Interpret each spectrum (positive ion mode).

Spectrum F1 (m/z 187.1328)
strong (>30%): 67.0546 [C5H7+ (loss of C5H12O3)] 109.1012 [C8H13+ (loss of C2H6O3)]
medium (5-30%): 81.0700 [C6H9+ (loss of C4H10O3)] 83.0856 [C6H11+ (loss of C4H8O3)] 95.0855 [C7H11+ (loss of C3H8O3)] 119.0856 [C9H11+ (loss of CH8O3)] 155.1067 [C9H15O2+ (loss of CH4O)] 173.1173 [C9H17O3+ (loss of CH2)]
weak (<5%): 55.0547 59.0496 [C3H7O+ (loss of C7H12O2)] 71.0494 85.0649 91.0542 93.0699 110.1045 111.0805 137.0961 [C9H13O+ (loss of CH6O2)]
Call: Likely formula C10H18O3 ([M+H]+, ion C10H19O3+). Retention time: 4.0 min.
Ranked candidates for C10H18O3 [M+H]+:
Methyl 9-oxononanoate, COC(=O)CCCCCCCC=O: 0.33
not listed: 0.67

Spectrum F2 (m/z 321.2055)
strong (>30%): 67.0545 [C5H7+] 69.0702 [C5H9+] 71.0858 [C5H11+] 79.0544 [C6H7+] 81.0700 [C6H9+] 91.0542 [C7H7+] 93.0699 [C7H9+] 95.0855 [C7H11+] 99.0804 [C6H11O+] 105.0699 [C8H9+] 107.0492 [C7H7O+] 107.0855 [C8H11+] 109.0648 [C7H9O+] 117.0698 [C9H9+] 119.0856 [C9H11+] 131.0855 [C10H11+ (loss of C9H18O4)] 145.1012 [C11H13+ (loss of C8H16O4)] 147.0806 [C10H11O+ (loss of C9H18O3)] 159.0805 [C11H11O+ (loss of C8H18O3)] 173.0961 [C12H13O+ (loss of C7H16O3)] 191.1066 [C12H15O2+ (loss of C7H14O2)] 243.1741 [C17H23O+ (loss of C2H6O3)] 271.1688 [C18H23O2+ (loss of CH6O2)] 289.1796 [C18H25O3+ (loss of CH4O)] 303.1956 [C19H27O3+ (loss of H2O)] 321.2052 [precursor]
medium (5-30%): 97.0648 [C6H9O+] 109.1012 [C8H13+] 121.0648 [C8H9O+] 121.1011 [C9H13+] 129.0698 [C10H9+ (loss of C9H20O4)] 133.0648 [C9H9O+ (loss of C10H20O3)] 133.1011 [C10H13+ (loss of C9H16O4)] 143.0855 [C11H11+ (loss of C8H18O4)] 149.0961 [C10H13O+ (loss of C9H16O3)] 163.1117 [C11H15O+ (loss of C8H14O3)]
Call: Composition C19H29O4+; not identified further. Retention time: 3.9 min.

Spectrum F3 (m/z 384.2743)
strong (>30%): 95.0856 [C7H11+] 293.2107 [C18H29O3+ (loss of C3H9NO2)] 317.2103 [C20H29O3+ (loss of CH9NO2)]
medium (5-30%): 55.0547 [C4H7+] 67.0546 [C5H7+] 69.0702 [C5H9+] 71.0858 [C5H11+] 79.0544 [C6H7+] 81.0700 [C6H9+] 83.0856 [C6H11+] 91.0541 [C7H7+] 93.0700 [C7H9+] 95.0491 [C6H7O+] 97.1012 [C7H13+] 99.0804 [C6H11O+] 105.0700 [C8H9+] 107.0855 [C8H11+] 109.0648 [C7H9O+] 109.1013 [C8H13+] 111.0805 [C7H11O+] 119.0856 [C9H11+] 121.1011 [C9H13+] 125.0961 [C8H13O+] 131.0854 [C10H11+] 133.1011 [C10H13+] 135.0804 [C9H11O+] 145.1014 [C11H13+] 147.1170 [C11H15+] 149.0961 [C10H13O+] 181.1220 [C11H17O2+] 189.1122 [C9H17O4+ (loss of C12H21NO)] 193.1226 [C12H17O2+ (loss of C9H21NO3)] 275.2001 [C18H27O2+ (loss of C3H11NO3)] 299.1996 [C20H27O2+ (loss of CH11NO3)] 349.2371 [C21H33O4+ (loss of H2O + NH3)] 367.2484 [C21H35O5+ (loss of NH3)]
Call: Composition C21H38NO5+; not identified further. Retention time: 3.9 min.

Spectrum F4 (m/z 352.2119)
strong (>30%): 67.0546 [C5H7+] 69.0702 [C5H9+] 79.0544 [C6H7+] 81.0700 [C6H9+] 93.0699 [C7H9+] 107.0492 [C7H7O+] 135.0441 [C8H7O2+]
medium (5-30%): 55.0183 [C3H3O+] 55.0547 [C4H7+] 83.0492 [C5H7O+] 83.0856 [C6H11+] 91.0542 [C7H7+] 95.0492 [C6H7O+] 95.0855 [C7H11+] 97.0649 [C6H9O+] 105.0699 [C8H9+] 107.0855 [C8H11+] 109.0649 [C7H9O+] 109.1012 [C8H13+] 111.0804 [C7H11O+] 117.0699 [C9H9+] 119.0856 [C9H11+] 121.0648 [C8H9O+] 121.1011 [C9H13+] 125.0961 [C8H13O+] 129.0699 [C10H9+] 131.0856 [C10H11+] 133.0648 [C9H9O+] 133.1013 [C10H13+] 135.0804 [C9H11O+] 137.0961 [C9H13O+] 139.0754 [C8H11O2+] 142.1591 147.0805 [C10H11O+] 163.0754 [C10H11O2+ (loss of C9H19NO3)] 167.0704 [C9H11O3+ (loss of C10H19NO2)]
Call: Composition C19H30NO5+; not identified further. Retention time: 4.0 min.

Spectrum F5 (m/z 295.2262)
strong (>30%): 67.0545 [C5H7+] 71.0858 [C5H11+] 79.0544 [C6H7+] 81.0700 [C6H9+] 83.0856 [C6H11+] 93.0699 [C7H9+] 95.0855 [C7H11+] 97.1012 [C7H13+ (loss of C11H18O3)] 99.0804 [C6H11O+ (loss of C12H20O2)] 107.0855 [C8H11+ (loss of C10H20O3)] 109.1012 [C8H13+ (loss of C10H18O3)] 121.1011 [C9H13+ (loss of C9H18O3)] 125.0961 [C8H13O+ (loss of C10H18O2)] 133.1011 [C10H13+ (loss of C8H18O3)] 135.1167 [C10H15+ (loss of C8H16O3)] 151.1118 [C10H15O+ (loss of C8H16O2)] 277.2157 [C18H29O2+ (loss of H2O)] 295.2259 [precursor]
medium (5-30%): 55.0547 [C4H7+] 57.0703 [C4H9+] 69.0701 [C5H9+] 83.0493 [C5H7O+] 91.0542 [C7H7+] 95.0492 [C6H7O+] 97.0648 [C6H9O+ (loss of C12H22O2)] 105.0699 [C8H9+ (loss of C10H22O3)] 111.0804 [C7H11O+ (loss of C11H20O2)] 119.0855 [C9H11+ (loss of C9H20O3)] 147.1167 [C11H15+ (loss of C7H16O3)] 149.1326 [C11H17+ (loss of C7H14O3)] 161.1325 [C12H17+ (loss of C6H14O3)] 163.1117 [C11H15O+ (loss of C7H16O2)] 165.1274 [C11H17O+ (loss of C7H14O2)] 179.1430 [C12H19O+ (loss of C6H12O2)] 189.1122 259.2054 [C18H27O+ (loss of 2 H2O)]
Call: Composition C18H31O3+; not identified further. Retention time: 3.9 min.

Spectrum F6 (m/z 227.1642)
strong (>30%): 67.0546 [C5H7+ (loss of C8H16O3)] 71.0494 [C4H7O+ (loss of C9H16O2)] 81.0700 [C6H9+ (loss of C7H14O3)] 93.0699 [C7H9+ (loss of C6H14O3)] 95.0855 [C7H11+ (loss of C6H12O3)] 107.0855 [C8H11+ (loss of C5H12O3)] 149.1326 [C11H17+ (loss of C2H6O3)] 159.1170 [C12H15+ (loss of CH8O3)]
medium (5-30%): 55.0547 [C4H7+ (loss of C9H16O3)] 57.0339 [C3H5O+ (loss of C10H18O2)] 69.0702 [C5H9+ (loss of C8H14O3)] 79.0544 [C6H7+ (loss of C7H16O3)] 83.0492 [C5H7O+ (loss of C8H16O2)] 83.0856 [C6H11+ (loss of C7H12O3)] 85.0648 [C5H9O+ (loss of C8H14O2)] 91.0543 [C7H7+ (loss of C6H16O3)] 95.0492 97.0648 [C6H9O+ (loss of C7H14O2)] 99.0804 [C6H11O+ (loss of C7H12O2)] 105.0699 [C8H9+ (loss of C5H14O3)] 109.1012 [C8H13+ (loss of C5H10O3)] 111.0805 [C7H11O+ (loss of C6H12O2)] 117.0699 [C9H9+ (loss of C4H14O3)] 121.1012 [C9H13+ (loss of C4H10O3)] 131.0856 [C10H11+ (loss of C3H12O3)] 133.1012 [C10H13+ (loss of C3H10O3)] 135.1168 [C10H15+ (loss of C3H8O3)] 175.0881 177.1274 184.0934 195.1382
weak (<5%): 81.0336 119.0856 [C9H11+ (loss of C4H12O3)] 139.1115 [C9H15O+ (loss of C4H8O2)] 150.1361 167.1068
Call: Level 3: related to the [M+H-H2O]+ ion of Dodecanedioic acid, O=C(O)CCCCCCCCCCC(=O)O, with +CH2 (+14.0157 Da). Ion formula C13H23O3+. The scaffold is a hypothesis. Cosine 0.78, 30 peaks. Retention time: 4.0 min.

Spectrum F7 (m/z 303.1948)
strong (>30%): 55.0547 [C4H7+] 67.0546 [C5H7+] 69.0702 [C5H9+] 79.0544 [C6H7+] 81.0701 [C6H9+] 83.0493 [C5H7O+] 83.0856 [C6H11+] 91.0542 [C7H7+] 93.0699 [C7H9+] 95.0856 [C7H11+] 97.0649 [C6H9O+] 105.0699 [C8H9+ (loss of C11H18O3)] 107.0856 [C8H11+ (loss of C11H16O3)] 109.0648 [C7H9O+ (loss of C12H18O2)] 109.1012 [C8H13+ (loss of C11H14O3)] 117.0699 [C9H9+ (loss of C10H18O3)] 119.0856 [C9H11+ (loss of C10H16O3)] 121.1012 [C9H13+ (loss of C10H14O3)] 129.0699 [C10H9+ (loss of C9H18O3)] 131.0856 [C10H11+ (loss of C9H16O3)] 133.1012 [C10H13+ (loss of C9H14O3)] 135.1168 [C10H15+ (loss of C9H12O3)] 143.0856 [C11H11+ (loss of C8H16O3)] 145.1013 [C11H13+ (loss of C8H14O3)] 147.1170 [C11H15+ (loss of C8H12O3)] 155.0856 [C12H11+ (loss of C7H16O3)] 157.1012 [C12H13+ (loss of C7H14O3)] 159.0806 [C11H11O+ (loss of C8H16O2)] 159.1166 [C12H15+ (loss of C7H12O3)] 161.0963 [C11H13O+ (loss of C8H14O2)] 169.1011 [C13H13+ (loss of C6H14O3)] 173.0961 [C12H13O+ (loss of C7H14O2)] 187.1119 [C13H15O+ (loss of C6H12O2)] 217.1953 [C16H25+ (loss of C3H2O3)] 271.1686 [C18H23O2+ (loss of CH4O)] 303.1947 [precursor]
Call: Composition C19H27O3+; not identified further. Retention time: 3.8 min.

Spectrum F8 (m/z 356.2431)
strong (>30%): 55.0547 [C4H7+] 57.0339 [C3H5O+] 67.0545 [C5H7+] 69.0702 [C5H9+] 79.0544 [C6H7+] 81.0700 [C6H9+] 83.0493 [C5H7O+] 83.0857 [C6H11+] 91.0542 [C7H7+] 93.0699 [C7H9+] 97.0648 [C6H9O+] 97.1012 [C7H13+] 105.0699 [C8H9+] 107.0491 [C7H7O+] 107.0855 [C8H11+] 109.0648 [C7H9O+] 119.0856 [C9H11+] 121.0284 [C7H5O2+] 121.0648 [C8H9O+] 121.1012 [C9H13+] 123.0804 [C8H11O+] 125.0598 [C7H9O2+] 125.0961 [C8H13O+] 131.0856 [C10H11+] 133.1012 [C10H13+] 135.0804 [C9H11O+] 147.1169 [C11H15+] 149.0962 [C10H13O+] 159.0805 [C11H11O+ (loss of C8H23NO4)] 233.1537 289.1795 [C18H25O3+ (loss of CH9NO2)]
medium (5-30%): 95.0491 [C6H7O+] 95.0856 [C7H11+] 109.1012 [C8H13+] 193.1222 [C12H17O2+ (loss of C7H17NO3)] 271.1690 [C18H23O2+ (loss of CH11NO3)]
Call: Likely formula C19H30O5 ([M+NH4]+, ion C19H34NO5+). Retention time: 4.0 min.

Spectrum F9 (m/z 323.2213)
strong (>30%): 55.0547 [C4H7+] 67.0546 [C5H7+] 69.0702 [C5H9+] 71.0858 [C5H11+] 79.0544 [C6H7+] 81.0700 [C6H9+] 83.0493 [C5H7O+] 91.0542 [C7H7+] 93.0699 [C7H9+] 95.0491 [C6H7O+] 95.0855 [C7H11+] 97.0648 [C6H9O+] 99.0804 [C6H11O+] 105.0699 [C8H9+] 107.0492 [C7H7O+] 107.0855 [C8H11+] 109.0648 [C7H9O+] 109.1012 [C8H13+] 111.0440 [C6H7O2+] 111.0805 [C7H11O+] 119.0856 [C9H11+] 121.1012 [C9H13+] 131.0855 [C10H11+ (loss of C9H20O4)] 133.1013 [C10H13+ (loss of C9H18O4)] 135.0805 [C9H11O+ (loss of C10H20O3)] 137.0961 [C9H13O+ (loss of C10H18O3)] 139.1117 [C9H15O+ (loss of C10H16O3)] 145.1012 [C11H13+ (loss of C8H18O4)] 151.1118 [C10H15O+ (loss of C9H16O3)] 153.0546 [C8H9O3+ (loss of C11H22O)] 161.0962 [C11H13O+ (loss of C8H18O3)] 179.0703 [C10H11O3+ (loss of C9H20O)] 191.0703 273.1845 [C18H25O2+ (loss of CH6O2)] 291.1950 [C18H27O3+ (loss of CH4O)] 323.2197 [precursor]
Call: Likely formula C19H30O4 ([M+H]+, ion C19H31O4+). Retention time: 3.8 min.

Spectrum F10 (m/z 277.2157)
strong (>30%): 67.0545 [C5H7+] 81.0700 [C6H9+ (loss of C12H20O2)] 93.0699 [C7H9+ (loss of C11H20O2)] 95.0855 [C7H11+ (loss of C11H18O2)] 107.0855 [C8H11+ (loss of C10H18O2)] 277.2156 [precursor]
medium (5-30%): 55.0547 [C4H7+] 69.0702 [C5H9+] 71.0858 [C5H11+] 79.0544 [C6H7+ (loss of C12H22O2)] 83.0856 [C6H11+ (loss of C12H18O2)] 91.0542 [C7H7+ (loss of C11H22O2)] 95.0491 [C6H7O+ (loss of C12H22O)] 99.0804 [C6H11O+ (loss of C12H18O)] 105.0699 [C8H9+ (loss of C10H20O2)] 109.1012 [C8H13+ (loss of C10H16O2)] 119.0856 [C9H11+ (loss of C9H18O2)] 121.1011 [C9H13+ (loss of C9H16O2)] 123.1167 [C9H15+ (loss of C9H14O2)] 131.0855 [C10H11+ (loss of C8H18O2)] 133.1012 [C10H13+ (loss of C8H16O2)] 135.1168 [C10H15+ (loss of C8H14O2)] 137.1325 [C10H17+ (loss of C8H12O2)] 145.1012 [C11H13+ (loss of C7H16O2)] 147.1168 [C11H15+ (loss of C7H14O2)] 149.1325 [C11H17+ (loss of C7H12O2)] 151.1117 [C10H15O+ (loss of C8H14O)] 161.1325 [C12H17+ (loss of C6H12O2)] 163.1118 [C11H15O+ (loss of C7H14O)] 163.1482 [C12H19+ (loss of C6H10O2)] 171.1169 175.1482 [C13H19+ (loss of C5H10O2)] 185.1326 217.1951 [C16H25+ (loss of C2H4O2)] 241.1951 [C18H25+ (loss of 2 H2O)] 259.2054 [C18H27O+ (loss of H2O)]
Call: Composition C18H29O2+; not identified further. Retention time: 3.9 min.

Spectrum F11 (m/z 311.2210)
strong (>30%): 67.0546 [C5H7+] 71.0858 [C5H11+] 81.0700 [C6H9+] 93.0699 [C7H9+] 95.0855 [C7H11+] 99.0804 [C6H11O+] 109.1012 [C8H13+] 119.0856 [C9H11+ (loss of C9H20O4)] 133.1012 [C10H13+ (loss of C8H18O4)] 137.0961 [C9H13O+ (loss of C9H18O3)] 151.1118 [C10H15O+ (loss of C8H16O3)] 155.1067 [C9H15O2+ (loss of C9H16O2)] 275.2002 [C18H27O2+ (loss of 2 H2O)] 293.2105 [C18H29O3+ (loss of H2O)]
medium (5-30%): 55.0547 [C4H7+] 57.0704 [C4H9+] 69.0702 [C5H9+] 71.0494 [C4H7O+] 79.0544 [C6H7+] 83.0856 [C6H11+] 85.0649 [C5H9O+] 91.0542 [C7H7+] 95.0491 [C6H7O+] 97.1012 [C7H13+] 107.0855 [C8H11+] 111.0804 [C7H11O+] 121.1012 [C9H13+ (loss of C9H18O4)] 123.0804 [C8H11O+ (loss of C10H20O3)] 123.1168 [C9H15+ (loss of C9H16O4)] 131.0855 [C10H11+ (loss of C8H20O4)] 135.1168 [C10H15+ (loss of C8H16O4)] 147.1169 [C11H15+ (loss of C7H16O4)] 159.1169 [C12H15+ (loss of C6H16O4)] 163.1118 [C11H15O+ (loss of C7H16O3)] 177.1276 [C12H17O+ (loss of C6H14O3)] 265.2157 [C17H29O2+ (loss of CH2O2)]
Call: Composition C18H31O4+; not identified further. Retention time: 4.0 min.

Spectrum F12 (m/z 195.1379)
strong (>30%): 67.0546 [C5H7+ (loss of C7H12O2)] 81.0700 [C6H9+ (loss of C6H10O2)] 93.0699 [C7H9+ (loss of C5H10O2)] 95.0855 [C7H11+ (loss of C5H8O2)] 107.0855 [C8H11+ (loss of C4H8O2)] 135.1168 [C10H15+ (loss of C2H4O2)] 149.1326 [C11H17+ (loss of CH2O2)]
medium (5-30%): 55.0547 [C4H7+ (loss of C8H12O2)] 57.0339 [C3H5O+ (loss of C9H14O)] 69.0702 [C5H9+ (loss of C7H10O2)] 71.0494 [C4H7O+ (loss of C8H12O)] 79.0544 [C6H7+ (loss of C6H12O2)] 81.0336 [C5H5O+ (loss of C7H14O)] 83.0493 [C5H7O+ (loss of C7H12O)] 83.0856 [C6H11+ (loss of C6H8O2)] 85.0649 [C5H9O+ (loss of C7H10O)] 91.0542 [C7H7+ (loss of C5H12O2)] 95.0492 [C6H7O+ (loss of C6H12O)] 97.0648 [C6H9O+ (loss of C6H10O)] 105.0699 [C8H9+ (loss of C4H10O2)] 109.1012 [C8H13+ (loss of C4H6O2)] 111.0804 [C7H11O+ (loss of C5H8O)] 117.0698 [C9H9+ (loss of C3H10O2)] 121.0648 [C8H9O+ (loss of C4H10O)] 121.1012 [C9H13+ (loss of C3H6O2)] 131.0856 [C10H11+ (loss of C2H8O2)] 133.1012 [C10H13+ (loss of C2H6O2)] 135.0440 135.0804 [C9H11O+ (loss of C3H8O)] 159.1169 [C12H15+ (loss of 2 H2O)] 167.0703 177.1274 [C12H17O+ (loss of H2O)] 195.1378 [precursor]
weak (<5%): 89.0597 99.0805 151.1116
Call: Composition C12H19O2+; not identified further. Retention time: 4.0 min.

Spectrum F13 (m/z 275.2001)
strong (>30%): 131.0856 [C10H11+ (loss of C8H16O2)] 275.2002 [precursor]
medium (5-30%): 55.0547 [C4H7+] 67.0546 [C5H7+] 69.0702 [C5H9+] 79.0544 [C6H7+ (loss of C12H20O2)] 81.0700 [C6H9+ (loss of C12H18O2)] 91.0542 [C7H7+ (loss of C11H20O2)] 93.0699 [C7H9+ (loss of C11H18O2)] 95.0856 [C7H11+ (loss of C11H16O2)] 105.0699 [C8H9+ (loss of C10H18O2)] 107.0855 [C8H11+ (loss of C10H16O2)] 109.1012 [C8H13+ (loss of C10H14O2)] 117.0699 [C9H9+ (loss of C9H18O2)] 119.0856 [C9H11+ (loss of C9H16O2)] 121.1012 [C9H13+ (loss of C9H14O2)] 129.0699 [C10H9+ (loss of C8H18O2)] 133.1011 [C10H13+ (loss of C8H14O2)] 135.1168 [C10H15+ (loss of C8H12O2)] 143.0855 [C11H11+ (loss of C7H16O2)] 145.1012 [C11H13+ (loss of C7H14O2)] 147.1169 [C11H15+ (loss of C7H12O2)] 157.1014 [C12H13+ (loss of C6H14O2)] 159.1170 [C12H15+ (loss of C6H12O2)] 161.0962 [C11H13O+ (loss of C7H14O)] 161.1328 [C12H17+ (loss of C6H10O2)] 169.1013 173.1326 [C13H17+ (loss of C5H10O2)] 175.1482 [C13H19+ (loss of C5H8O2)] 183.1172 187.1120 [C13H15O+ (loss of C5H12O)] 205.1225 [C13H17O2+ (loss of C5H10)] 215.1797 [C16H23+ (loss of C2H4O2)] 229.1948 [C17H25+ (loss of CH2O2)] 239.1791 [C18H23+ (loss of 2 H2O)] 257.1899 [C18H25O+ (loss of H2O)]
Call: Composition C18H27O2+; not identified further. Class: Fatty Acyls. May be an in-source fragment of F11. Retention time: 4.0 min.

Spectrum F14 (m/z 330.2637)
strong (>30%): 67.0545 [C5H7+] 69.0702 [C5H9+] 79.0544 [C6H7+] 81.0700 [C6H9+] 83.0856 [C6H11+] 93.0699 [C7H9+] 95.0855 [C7H11+] 107.0855 [C8H11+] 109.1012 [C8H13+] 121.1012 [C9H13+] 133.1011 [C10H13+ (loss of C8H23NO4)] 135.1167 [C10H15+ (loss of C8H21NO4)] 139.1117 [C9H15O+ (loss of C9H21NO3)] 173.1174 [C9H17O3+ (loss of C9H19NO)] 277.2157 [C18H29O2+ (loss of 2 H2O + NH3)] 295.2259 [C18H31O3+ (loss of H2O + NH3)]
medium (5-30%): 55.0547 [C4H7+] 71.0858 [C5H11+] 83.0492 [C5H7O+] 91.0542 [C7H7+] 95.0491 [C6H7O+] 97.0648 [C6H9O+] 97.1012 [C7H13+] 99.0804 [C6H11O+] 105.0699 [C8H9+] 111.0804 [C7H11O+] 119.0855 [C9H11+] 123.1168 [C9H15+] 125.0961 [C8H13O+] 137.0961 [C9H13O+ (loss of C9H23NO3)] 147.1168 [C11H15+ (loss of C7H21NO4)] 149.1325 [C11H17+ (loss of C7H19NO4)] 155.1066 [C9H15O2+ (loss of C9H21NO2)] 159.1169 [C12H15+ (loss of C6H21NO4)] 161.1325 [C12H17+ (loss of C6H19NO4)] 195.1379
Call: Likely formula C18H32O4 ([M+NH4]+, ion C18H36NO4+). Retention time: 3.9 min.

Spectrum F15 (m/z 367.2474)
strong (>30%): 293.2107 [C18H29O3+ (loss of C3H6O2)] 367.2460 [precursor]
medium (5-30%): 55.0547 [C4H7+] 67.0546 [C5H7+] 71.0858 [C5H11+] 79.0544 [C6H7+] 81.0700 [C6H9+] 83.0857 [C6H11+] 93.0699 [C7H9+] 95.0855 [C7H11+] 97.1012 [C7H13+] 99.0805 [C6H11O+] 107.0856 [C8H11+] 109.1012 [C8H13+] 125.0961 [C8H13O+] 189.1122 [C9H17O4+ (loss of C12H18O)] 275.2002 [C18H27O2+ (loss of C3H8O3)]
weak (<5%): 57.0340 [C3H5O+] 69.0702 [C5H9+] 91.0542 [C7H7+] 95.0492 [C6H7O+] 105.0699 [C8H9+] 117.0700 [C9H9+] 119.0856 [C9H11+] 121.1013 [C9H13+] 131.0856 [C10H11+] 133.1013 [C10H13+] 135.0805 [C9H11O+] 139.1118 [C9H15O+] 145.1012 [C11H13+] 151.1119 [C10H15O+] 163.1117 [C11H15O+] 177.1275 [C12H17O+ (loss of C9H18O4)] 294.2137 317.2107 [C20H29O3+ (loss of CH6O2)] 349.2369 [C21H33O4+ (loss of H2O)]
Call: Composition C21H35O5+; not identified further. Retention time: 3.9 min.

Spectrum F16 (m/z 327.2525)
strong (>30%): 67.0545 [C5H7+] 71.0858 [C5H11+] 81.0700 [C6H9+] 99.0804 109.1012 [C8H13+] 125.0961 [C8H13O+] 141.1274 277.2158 [C18H29O2+ (loss of CH6O2)] 295.2262 [C18H31O3+ (loss of CH4O)]
medium (5-30%): 55.0547 [C4H7+] 69.0702 [C5H9+] 79.0544 [C6H7+] 83.0856 [C6H11+] 93.0699 [C7H9+] 95.0855 [C7H11+] 97.1012 [C7H13+] 107.0855 [C8H11+] 111.0805 [C7H11O+] 119.0856 [C9H11+] 121.1012 [C9H13+] 123.1168 [C9H15+] 127.1117 133.1012 [C10H13+ (loss of C9H22O4)] 135.1168 [C10H15+ (loss of C9H20O4)] 145.1012 147.1168 [C11H15+ (loss of C8H20O4)] 149.1326 [C11H17+ (loss of C8H18O4)] 151.1118 [C10H15O+ (loss of C9H20O3)] 153.1273 [C10H17O+ (loss of C9H18O3)] 161.1325 [C12H17+ (loss of C7H18O4)] 163.1118 165.1276 [C11H17O+ (loss of C8H18O3)] 169.1224 [C10H17O2+ (loss of C9H18O2)] 189.1122 259.2054 296.2295
Call: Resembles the [M+H-H2O]+ spectrum of FA 18:1;O methyl ester (m/z 295.2632); the precursor differs by +O2. Ion formula C19H35O4+. Treat the relationship as a lead only. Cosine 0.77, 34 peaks. Retention time: 3.9 min.

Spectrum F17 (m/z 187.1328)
strong (>30%): 67.0546 [C5H7+ (loss of C5H12O3)] 109.1013 [C8H13+ (loss of C2H6O3)]
medium (5-30%): 81.0701 [C6H9+ (loss of C4H10O3)] 83.0857 [C6H11+ (loss of C4H8O3)] 95.0856 [C7H11+ (loss of C3H8O3)] 119.0856 [C9H11+ (loss of CH8O3)] 137.0962 [C9H13O+ (loss of CH6O2)] 155.1068 [C9H15O2+ (loss of CH4O)] 173.1173 [C9H17O3+ (loss of CH2)]
weak (<5%): 55.0547 57.0340 59.0496 [C3H7O+ (loss of C7H12O2)] 71.0494 85.0649 91.0542 93.0699 110.1046 111.0805
Call: Likely formula C10H18O3 ([M+H]+, ion C10H19O3+). Retention time: 3.8 min.
Ranked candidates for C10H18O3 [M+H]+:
Methyl 9-oxononanoate, COC(=O)CCCCCCCC=O: 0.33
not listed: 0.67

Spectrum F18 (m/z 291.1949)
strong (>30%): 131.0855 [C10H11+ (loss of C8H16O3)] 149.0961 [C10H13O+ (loss of C8H14O2)] 291.1950 [precursor]
medium (5-30%): 55.0547 [C4H7+] 67.0545 [C5H7+] 69.0702 [C5H9+] 79.0544 [C6H7+] 81.0700 [C6H9+] 83.0492 83.0856 [C6H11+] 91.0542 [C7H7+] 93.0699 [C7H9+ (loss of C11H18O3)] 95.0855 [C7H11+ (loss of C11H16O3)] 105.0699 [C8H9+ (loss of C10H18O3)] 107.0855 [C8H11+ (loss of C10H16O3)] 117.0698 [C9H9+ (loss of C9H18O3)] 119.0855 [C9H11+ (loss of C9H16O3)] 121.1011 [C9H13+ (loss of C9H14O3)] 129.0699 [C10H9+ (loss of C8H18O3)] 133.1012 [C10H13+ (loss of C8H14O3)] 135.1168 [C10H15+ (loss of C8H12O3)] 143.0855 [C11H11+ (loss of C7H16O3)] 145.1012 [C11H13+ (loss of C7H14O3)] 147.1168 [C11H15+ (loss of C7H12O3)] 157.1012 [C12H13+ (loss of C6H14O3)] 159.1168 [C12H15+ (loss of C6H12O3)] 163.1117 [C11H15O+ (loss of C7H12O2)] 171.1168 [C13H15+ (loss of C5H12O3)] 175.1117 [C12H15O+ (loss of C6H12O2)] 189.1273 [C13H17O+ (loss of C5H10O2)] 199.1117 211.1481 237.1638 245.1898 255.1741 273.1845
Call: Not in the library, but it fragments like 9-hydroxy-1,4a-dimethyl-7-propan-2-yl-2,3,4,9,10,10a-hexahydrophenanthrene-1-carboxylic acid (CC(C)c1ccc2c(c1)C(O)CC1C(C)(C(=O)O)CCCC21C) offset by -26.0157 = -C2H2. Ion C18H27O3+, neutral C18H26O3. The scaffold is a hypothesis. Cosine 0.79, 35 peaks. Retention time: 3.8 min.

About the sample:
Source given for the study: environmental samples
Instrument: Q Exactive
Preparation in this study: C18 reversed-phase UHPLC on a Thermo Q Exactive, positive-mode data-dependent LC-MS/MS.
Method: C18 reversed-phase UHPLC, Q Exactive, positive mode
Project: EMP 500 Metabolomics
Tags: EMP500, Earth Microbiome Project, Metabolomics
